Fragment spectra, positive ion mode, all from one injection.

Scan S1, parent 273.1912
strong (>30%): 160.1070 [C6H14N3O2+] 168.1378 [C10H18NO+] 214.1422 [C11H20NO3+]
medium (5-30%): 84.0801 [C5H10N+] 86.0953 [C5H12N+] 100.0749 [C5H10NO+] 112.0736 132.0992 139.1137 142.0958 [C6H12N3O+] 169.1404 213.1593 [C11H21N2O2+] 215.1445 273.1901 [precursor]
Result: Likely formula C12H24N4O3 ([M+H]+, ion C12H25N4O3+). Likely class: Carboxylic acids and derivatives. Retention time: 2.4 min.
Chance of each structure for C12H24N4O3 [M+H]+: CCC(C)C(NC(=O)CCCCNC(=N)N)C(=O)O (in silico), p=18% | CC(C)CC(NC(=O)CCCCNC(=N)N)C(=O)O (in silico), p=4% | something else, p=78%

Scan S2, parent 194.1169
strong (>30%): 128.0486 [C9H6N+] 146.0590 [C9H8NO+]
medium (5-30%): 107.0473 118.0630 129.0488 132.0444 [C8H6NO+] 135.0432 [C8H7O2+] 147.0638
weak (<5%): 133.0460
Result: Composition C11H16NO2+; not identified further. Retention time: 2.5 min.

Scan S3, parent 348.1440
strong (>30%): 152.0696 [C8H10NO2+] 330.1324 [C18H20NO5+]
medium (5-30%): 110.0683 136.0763 137.0596 [C8H9O2+] 153.0737 156.0766 164.0706 [C9H10NO2+] 192.0645 [C10H10NO3+] 193.0719 [C10H11NO3+•] 297.0943 312.1214 [C18H18NO4+] 331.1346 348.1390 [precursor]
Result: Likely formula C18H21NO6 ([M+H]+, ion C18H22NO6+). Retention time: 2.6 min.

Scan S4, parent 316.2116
strong (>30%): 109.0998 [C8H13+]
medium (5-30%): 84.0805 [C5H10N+] 85.0273 [C4H5O2+] 86.0967 [C5H12N+] 120.0793 [C8H10N+] 137.0963 [C9H13O+] 148.1130 155.1045 [C9H15O2+] 157.1321 214.1346 271.1081 316.2109 [precursor]
weak (<5%): 110.1018 144.0993
Result: Composition C16H30NO5+; not identified further. Likely class: Fatty Acyls. Retention time: 2.9 min.

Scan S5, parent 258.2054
strong (>30%): 222.1840 [C14H24NO+] 240.1948 [C14H26NO2+] 258.2040 [precursor]
medium (5-30%): 223.1871 241.1979
weak (<5%): 70.0640 [C4H8N+] 79.0533 [C6H7+] 81.0685 [C6H9+] 95.0850 119.0837 140.1069 189.0518 229.0497
Result: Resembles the [M+H]+ spectrum of swainsonine (OC1CN2CCCC(O)C2C1O, m/z 174.1125); the precursor differs by +C6H12. Formula C14H27NO3, [M+H]+. The scaffold is a hypothesis. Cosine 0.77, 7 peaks. Retention time: 2.9 min.

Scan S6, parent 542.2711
strong (>30%): 184.0599 [C8H10NO4+] 187.1417 [C9H19N2O2+] 200.0907 [C9H14NO4+] 218.1002 [C9H16NO5+] 221.1265 [C12H17N2O2+] 265.1537 [C14H21N2O3+] 279.1323 [C14H19N2O4+] 279.1702 [C15H23N2O3+] 295.1637 [C15H23N2O4+] 313.1730 [C15H25N2O5+] 323.1586 [C16H23N2O5+] 331.1829 [C15H27N2O6+] 458.2269 [C24H32N3O6+] 464.2541
Result: Likely formula C25H39N3O10 ([M+H]+, ion C25H40N3O10+). Likely class: Carboxylic acids and derivatives. Retention time: 3.0 min.
Chance of each structure for C25H39N3O10 [M+H]+: CC(C)CC(NC(=O)C(NCC(=O)C(O)C(O)C(O)CO)C(C)O)C(=O)NC(Cc1ccccc1)C(=O)O (in silico), p=18% | CCC(C)C(NC(=O)C(NCC(=O)C(O)C(O)C(O)CO)C(C)O)C(=O)NC(Cc1ccccc1)C(=O)O (in silico), p=3% | something else, p=79%

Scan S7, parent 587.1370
strong (>30%): 551.1149 569.1258 [C26H26NaO13+] 570.1310 587.1359 [precursor]
medium (5-30%): 449.0794 [C22H18NaO9+] 461.0851 467.0909 479.0934 497.1051 509.1067 [C26H21O11+] 527.1172 [C26H23O12+] 533.1038 552.1212 571.1287
Result: Level 3: C26H28O14 | [M+Na]+ | Schaftoside or isomer | c1cc(-c2cc(=O)c3c(O)c(C4OC(CO)C(O)C(O)C4O)c(O)c(C4OCC(O)C(O)C4O)c3o2)ccc1O Ambiguous: Isoschaftoside (O=c1cc(-c2ccc(O)cc2)oc2c(C3OC(CO)C(O)C(O)C3O)c(O)c(C3OCC(O)C(O)C3O)c(O)c12) fits too. (Phenylpropanoids and polyketides > Flavonoids). Retention time: 3.1 min.

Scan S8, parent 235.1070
strong (>30%): 107.0479 [C7H7O+] 137.0582 [C8H9O2+] 147.0903 [C9H11N2+] 191.0811 [C10H11N2O2+]
medium (5-30%): 118.0637 [C8H8N+] 122.0363 [C7H6O2+•] 138.0632 145.0749 [C9H9N2+] 161.1055 [C10H13N2+] 173.0688 [C10H9N2O+] 174.0753 192.0829 206.1167 217.0957 [C12H13N2O2+]
Result: Likely formula C12H14N2O3 ([M+H]+, ion C12H15N2O3+). Retention time: 3.1 min.

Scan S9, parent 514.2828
strong (>30%): 126.0209 [C2H8NO3S+] 208.0627 [C7H14NO4S+] 211.1462 [C16H19+] 335.2357
medium (5-30%): 169.1002 [C13H13+] 209.1326 241.1557 [C17H21O+] 252.1885 253.1568 [C18H21O+] 253.1922 [C19H25+] 317.2281 336.2422 [C24H32O+•] 353.2468 460.2508 [C26H38NO4S+]
Result: Composition C26H44NO7S+; not identified further. Likely class: Steroids and steroid derivatives. Retention time: 3.4 min.

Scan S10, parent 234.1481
strong (>30%): 133.0510 [C8H7NO+•] 137.0818 [C8H11NO+•] 147.0666 [C9H9NO+•] 148.0739 [C9H10NO+] 150.0908 [C9H12NO+] 162.0903 [C10H12NO+] 173.0818 [C11H11NO+•] 176.1066 [C11H14NO+] 188.1057 [C12H14NO+] 192.1366 [C12H18NO+] 204.1011 [C12H14NO2+] 216.1366 [C14H18NO+] 234.1465 [precursor]
medium (5-30%): 122.0585 [C7H8NO+]
Result: Best ion formula, uncertain: C14H20NO2+. Retention time: 3.6 min.

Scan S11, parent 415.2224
strong (>30%): 107.0483 [C7H7O+] 137.0586 [C8H9O2+] 220.1324 [C13H18NO2+] 237.1588 [C13H21N2O2+] 250.1436 [C14H20NO3+] 267.1690 [C14H23N2O3+]
medium (5-30%): 72.0801 [C4H10N+] 149.0579 [C9H9O2+] 179.0698 [C10H11O3+] 221.1363 238.1618 251.1460 268.1724 415.2228 [precursor]
Result: Likely formula C23H30N2O5 ([M+H]+, ion C23H31N2O5+). Likely class: Phenols. Retention time: 3.6 min.
Chance of each structure for C23H30N2O5 [M+H]+: COc1cc(CCC(=O)NCCCCNC(=O)CCc2ccc(O)cc2)ccc1O (in silico), p=20% | something else, p=80%

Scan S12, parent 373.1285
strong (>30%): 137.0585 [C8H9O2+] 219.0634 [C12H11O4+] 327.1221 [C19H19O5+]
medium (5-30%): 121.1005 [C9H13+] 122.0347 138.0622 149.0582 [C9H9O2+] 191.0694 [C11H11O3+] 203.0697 [C12H11O3+] 225.0959 267.0990 [C17H15O3+] 285.1106 [C17H17O4+] 328.1230 337.1075
Result: Likely formula C20H20O7 ([M+H]+, ion C20H21O7+). Retention time: 3.7 min.

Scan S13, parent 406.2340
strong (>30%): 86.0953 [C5H12N+] 100.0739 169.1323 [C9H17N2O+] 213.1579 [C11H21N2O2+]
medium (5-30%): 84.0800 [C5H10N+] 112.1110 [C7H14N+] 120.0810 [C8H10N+] 126.1270 [C8H16N+] 127.0869 [C6H11N2O+] 168.1368 [C10H18NO+] 196.1335 197.1284 [C10H17N2O2+] 214.1607 279.1692 [C15H23N2O3+]
Result: Likely formula C21H31N3O5 ([M+H]+, ion C21H32N3O5+). Retention time: 3.8 min.

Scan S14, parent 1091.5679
strong (>30%): 421.3465 [C30H45O+] 439.3571 [C30H47O2+]
medium (5-30%): 129.0536 [C6H9O3+] 141.0171 [C6H5O4+] 147.0643 [C6H11O4+] 163.0592 [C6H11O5+] 381.3153 [C27H41O+] 422.3483 440.3608 457.3661 [C30H49O3+] 458.3710 571.3972 597.3796 615.3877
Result: Likely formula C53H86O23 ([M+H]+, ion C53H87O23+). Retention time: 4.1 min.
Chance of each structure for C53H86O23 [M+H]+: Kudzusaponin SA3, CC1OC(OC2C(OC3C(OC4CCC5(C)C(CCC6(C)C5CC=C5C7CC(C)(C)C(O)C(OC8OCC(O)C(O)C8O)C7(C)CCC56C)C4(C)CO)OC(C(=O)O)C(O)C3O)OC(CO)C(O)C2O)C(O)C(O)C1O, p=16% | something else, p=84%

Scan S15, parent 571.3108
strong (>30%): 341.2470 [C23H33O2+] 342.2482 359.2563 [C23H35O3+]
medium (5-30%): 137.0587 [C8H9O2+] 145.0999 [C11H13+] 147.1151 [C11H15+] 159.1170 161.1302 281.2273 305.2252 [C23H29+] 317.2103 [C20H29O3+] 318.2143 323.2357 335.2250
Result: Likely formula C29H46O11 ([M+H]+, ion C29H47O11+). Likely class: Steroids and steroid derivatives. Retention time: 4.2 min.

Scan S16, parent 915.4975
strong (>30%): 421.3457 [C30H45O+] 422.3484 439.3564 [C30H47O2+] 440.3599
medium (5-30%): 141.0168 [C6H5O4+] 159.0278 [C6H7O5+] 189.1615 [C14H21+] 201.1621 [C15H21+] 381.3153 [C27H41O+] 403.3373 [C23H47O5+] 409.3451 [C29H45O+] 423.3579 [C30H47O+] 457.3678 [C30H49O3+] 597.3799 [C29H57O12+]
Result: Likely formula C46H74O18 ([M+H]+, ion C46H75O18+). Retention time: 4.3 min.

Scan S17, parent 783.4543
strong (>30%): 141.0171 [C6H5O4+] 421.3465 [C30H45O+] 422.3485 439.3567 [C30H47O2+]
medium (5-30%): 149.1313 [C11H17+] 177.1633 [C13H21+] 189.1626 [C14H21+] 201.1631 [C15H21+] 203.1786 [C15H23+] 215.1785 [C16H23+] 219.1736 [C15H23O+] 403.3345 [C30H43+] 440.3606 457.3671 [C30H49O3+]
Result: Likely formula C41H66O14 ([M+H]+, ion C41H67O14+). Retention time: 4.5 min.

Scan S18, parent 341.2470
strong (>30%): 107.0849 [C8H11+] 119.0847 [C9H11+] 133.0995 [C10H13+] 145.0999 [C11H13+] 147.1153 [C11H15+] 159.1158 [C12H15+] 171.1152 [C13H15+] 173.1309 [C13H17+] 185.1311 [C14H17+] 187.1470 [C14H19+] 199.1475 [C15H19+] 213.1633 [C16H21+] 281.2255 [C21H29+] 341.2469 [precursor]
Result: Composition C23H33O2+; not identified further. Likely class: Steroids and steroid derivatives. Retention time: 4.8 min.

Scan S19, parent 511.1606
strong (>30%): 331.0811 [C17H15O7+]
medium (5-30%): 137.0584 [C8H9O2+] 315.0492 [C16H11O7+] 332.0829
weak (<5%): 138.0642 316.0526 333.0844 395.2274 493.1873 511.1611 [precursor]
Result: Likely formula C27H26O10 ([M+H]+, ion C27H27O10+). Likely class: Flavonoids. Retention time: 5.1 min.
Chance of each structure for C27H26O10 [M+H]+: COc1cc(CC(CO)Oc2c(OC)cc(-c3cc(=O)c4c(O)cc(O)cc4o3)cc2OC)ccc1O, p=16% | something else, p=84%

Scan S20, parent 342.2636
strong (>30%): 85.0275 [C4H5O2+]
medium (5-30%): 84.0798 [C5H10N+] 105.0344 116.0784 123.0794 [C8H11O+] 144.0989 147.1152 [C11H15+] 157.0487 [C7H9O4+] 181.1578 [C12H21O+] 254.1481 283.1884 [C16H27O4+] 342.2607 [precursor]
Result: Composition C19H36NO4+; not identified further. Likely class: Fatty Acyls. Retention time: 5.1 min.

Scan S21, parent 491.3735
strong (>30%): 119.0837 [C9H11+] 121.0993 [C9H13+] 133.1008 [C10H13+] 145.1004 [C11H13+] 147.1159 [C11H15+] 159.1163 [C12H15+] 161.1321 [C12H17+] 173.1293 175.1475 187.1468 [C14H19+] 189.1624 [C14H21+] 201.1620 [C15H21+] 397.3102 455.3511 [C30H47O3+]
Result: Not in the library, but it fragments like Gymnemagenin (CC1(C)CC2C3=CCC4C5(C)CCC(O)C(C)(CO)C5CCC4(C)C3(C)CC(O)C2(CO)C(O)C1O) offset by -15.9949 = -O. Ion C30H51O5+, neutral C30H50O5. Treat the relationship as a lead only. Retention time: 5.4 min.

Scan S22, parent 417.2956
strong (>30%): 106.0492 [C3H8NO3+] 145.0594 [C5H9N2O3+] 237.2199 [C16H29O+]
medium (5-30%): 88.0364 97.1007 [C7H13+] 116.0331 [C4H6NO3+] 135.1146 146.0630 163.0707 [C5H11N2O4+] 219.2094 [C16H27+] 238.2251 266.2495 267.2511 312.2491 [C18H34NO3+]
Result: Likely formula C21H40N2O6 ([M+H]+, ion C21H41N2O6+). Likely class: Carboxylic acids and derivatives. Retention time: 6.2 min.
Chance of each structure for C21H40N2O6 [M+H]+: CCCCCCCCCCCCCC(O)CC(=O)NCC(=O)NC(CO)C(=O)O (in silico), p=15% | CC(C)CCCCCCCCCCC(O)CC(=O)NCC(=O)NC(CO)C(=O)O (in silico), p=6% | something else, p=79%

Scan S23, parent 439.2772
strong (>30%): 352.2447 439.2778 [precursor]
medium (5-30%): 128.0304 [C3H7NNaO3+] 353.2470 421.2750
weak (<5%): 107.0868 151.0756 173.1320 [C13H17+] 185.0507 209.0553 227.0615 [C7H12N2NaO5+] 354.2526 377.2770 [C20H38N2NaO3+] 409.2682
Result: Likely formula C21H40N2O6 ([M+Na]+, ion C21H40N2NaO6+). Likely class: Carboxylic acids and derivatives. Another ion of the same compound would help confirm this. Retention time: 6.2 min.

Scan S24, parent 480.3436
strong (>30%): 104.1064 [C5H14NO+] 124.9983 [C2H6O4P+] 184.0717 [C5H15NO4P+] 480.3459 [precursor]
medium (5-30%): 86.0959 [C5H12N+] 166.0624 [C5H13NO3P+] 181.0241 [C5H10O5P+] 182.0283 240.0982 [C8H19NO5P+] 241.1031
weak (<5%): 69.0702
Result: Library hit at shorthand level: LPC O-16:1 | C24H50NO6P | [M+H]+. (ether lysophosphatidylcholine). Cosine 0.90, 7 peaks. Retention time: 6.7 min.

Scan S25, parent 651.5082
strong (>30%): 510.4884 511.4943
medium (5-30%): 298.2730 [C18H36NO2+] 312.2913 326.2995 492.4789 512.4936 552.5373
weak (<5%): 299.2772 308.2974 346.7897 493.4846 534.5257 553.5297 [C34H69N2O3+]
Result: Likely formula C34H71N2O7P ([M+H]+, ion C34H72N2O7P+). Likely class: Organic phosphoric acids and derivatives. Retention time: 8.5 min.

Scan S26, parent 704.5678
strong (>30%): 270.2789 [C17H36NO+] 524.5034 [C33H66NO3+] 525.5101 542.5136 [C33H68NO4+]
medium (5-30%): 164.9191 184.0736 [C12H10NO+] 252.2682 [C17H34N+] 254.2476 [C16H32NO+] 284.2946 [C18H38NO+] 288.2907 506.4946 507.5006 526.5098 543.5189
Result: Likely formula C39H77NO9 ([M+H]+, ion C39H78NO9+). Likely class: Sphingolipids. Retention time: 9.1 min.

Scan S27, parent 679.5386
strong (>30%): 538.5192 539.5218
medium (5-30%): 142.9371 264.2678 [C18H34N+] 306.2791 [C20H36NO+] 312.2887 [C19H38NO2+] 518.4943 520.5089 536.5023 [C34H66NO3+] 537.5070 540.5285 [C34H70NO3+]
weak (<5%): 264.8441 294.2814 307.2837
Result: Likely formula C36H75N2O7P ([M+H]+, ion C36H76N2O7P+). Likely class: Organic phosphoric acids and derivatives. Retention time: 9.1 min.

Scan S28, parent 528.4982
strong (>30%): 252.2666 [C17H34N+] 270.2783 [C17H36NO+] 492.4766 [C32H62NO2+] 510.4868 [C32H64NO3+] 511.4920
medium (5-30%): 142.9367 238.2498 [C16H32N+] 240.2304 [C15H30NO+] 240.2688 253.2722 256.2621 [C16H34NO+] 271.2802 312.2875 [C19H38NO2+] 493.4782
Result: Likely formula C32H65NO4 ([M+H]+, ion C32H66NO4+). Likely class: Sphingolipids. Retention time: 9.6 min.

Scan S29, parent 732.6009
strong (>30%): 552.5342 [C35H70NO3+] 553.5378 570.5464
medium (5-30%): 164.9197 184.0723 [C9H12O4+•] 226.9526 266.2821 [C18H36N+] 268.2655 284.2940 [C18H38NO+] 298.3065 [C19H40NO+] 534.5239 [C35H68NO2+] 554.5404 571.5509 572.5517
Result: Likely formula C41H81NO9 ([M+H]+, ion C41H82NO9+). Likely class: Sphingolipids. Retention time: 9.7 min.

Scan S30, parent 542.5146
strong (>30%): 252.2680 [C17H34N+] 270.2785 [C17H36NO+] 506.4922 [C33H64NO2+] 524.5038 [C33H66NO3+] 525.5072
medium (5-30%): 253.2710 254.2477 [C16H32NO+] 256.2628 [C16H34NO+] 266.2822 [C18H36N+] 271.2820 284.2943 [C18H38NO+] 288.2871 [C17H38NO2+] 507.4980 540.5348
Result: Likely formula C33H67NO4 ([M+H]+, ion C33H68NO4+). Likely class: Sphingolipids. Retention time: 9.8 min.

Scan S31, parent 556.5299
strong (>30%): 252.2676 [C17H34N+] 270.2779 [C17H36NO+] 520.5098 538.5176 [C34H68NO3+] 539.5222
medium (5-30%): 226.9500 268.2617 [C17H34NO+] 271.2823 284.2929 [C18H38NO+] 288.2884 [C17H38NO2+] 312.2900 521.5162 540.5266 553.6427
Result: Likely formula C34H69NO4 ([M+H]+, ion C34H70NO4+). Likely class: Sphingolipids. Retention time: 10.0 min.

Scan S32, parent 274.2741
strong (>30%): 274.2734 [precursor]
medium (5-30%): 80.9474 88.0760 [C4H10NO+] 100.0752 [C5H10NO+] 102.0891 106.0857 [C4H12NO2+] 148.0875 230.1405 256.2609 [C16H34NO+]
Result: Composition C16H36NO2+; not identified further. Retention time: 12.2 min.
Chance of each structure: Lauryldiethanolamine, CCCCCCCCCCCCN(CCO)CCO as [M+H]+, p=30% | Palmitic acid, CCCCCCCCCCCCCCCC(=O)O as [M+NH4]+, p=4% | something else, p=66%

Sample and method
Organism: Mus musculus
Mass spectrometer: maXis
Sample: health: unhealthy (Salmonella infected); time: day 15; sex: female; treatment: Salmonella infection; material: feces; method: C18 reverse phase, positive ESI, Bruker maXis Impact; extract: 50% methanol
Title: SEED - Mouse Fecal Samples
